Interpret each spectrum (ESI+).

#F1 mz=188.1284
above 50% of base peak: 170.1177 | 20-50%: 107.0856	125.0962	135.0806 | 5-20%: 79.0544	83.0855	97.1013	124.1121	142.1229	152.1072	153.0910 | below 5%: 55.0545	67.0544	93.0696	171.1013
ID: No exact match. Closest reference: Azelaic acid, O=C(O)CCCCCCCC(=O)O ([M+H]+ 189.1121), shifted by -0.9840 (+HN -O). (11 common, 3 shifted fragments) Formula C9H17NO3, [M+H]+. Probably O replaced by NH (such as acid to amide); the site is not known. The formula is firmer than the structure. Retention time: 0.8 min. CE 30.
Peak formulas, by exact mass: m/z 55.0545 C4H7+ loss of C5H11NO3 | m/z 67.0544 C5H7+ loss of C4H11NO3 | m/z 79.0544 C6H7+ loss of C3H11NO3 | m/z 83.0855 C6H11+ loss of C3H7NO3 | m/z 93.0696 C7H9+ loss of C2H9NO3 | m/z 97.1013 C7H13+ loss of C2H5NO3 | m/z 107.0856 C8H11+ loss of CH7NO3 | m/z 124.1121 C8H14N+ loss of CH2O2 + H2O | m/z 125.0962 C8H13O+ loss of CH5NO2 | m/z 135.0806 C9H11O+ loss of 2 H2O + NH3 | m/z 142.1229 C8H16NO+ loss of CH2O2 | m/z 152.1072 C9H14NO+ loss of 2 H2O | m/z 153.0910 C9H13O2+ loss of H2O + NH3 | m/z 170.1177 C9H16NO2+ loss of H2O | m/z 171.1013 C9H15O3+ loss of NH3

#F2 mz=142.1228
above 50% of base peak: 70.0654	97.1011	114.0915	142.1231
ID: Ion formula C8H16NO+; adduct and structure open. Possibly formed in the source. Retention time: 0.8 min. CE 30.
Peak formulas, by exact mass: m/z 70.0654 C4H8N+ loss of C4H8O | m/z 97.1011 C7H13+ loss of CH3NO | m/z 114.0915 C6H12NO+ loss of C2H4 | m/z 142.1231 precursor

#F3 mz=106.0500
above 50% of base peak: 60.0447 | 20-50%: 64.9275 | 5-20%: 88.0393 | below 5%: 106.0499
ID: C3H8NO3+; most likely C3H7NO3 as [M+H]+. No structure assigned. Likely class: Carboxylic acids and derivatives. Retention time: 0.8 min. CE 30.
Peak formulas, by exact mass: m/z 60.0447 C2H6NO+ loss of CH2O2 | m/z 88.0393 C3H6NO2+ loss of H2O | m/z 106.0499 precursor
Chance of each structure for C3H7NO3 [M+H]+: 0.41 SERINE, NC(CO)C(=O)O | 0.59 not listed

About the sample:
Organism or sample type: Arabidopsis thaliana
Mass spectrometer: Thermo Q Exactive HF hybrid Orbitrap
Material: plant tissue
Method: HILIC amide, positive mode
Dataset: Arabidopsis Nit1 knockout metabolomics
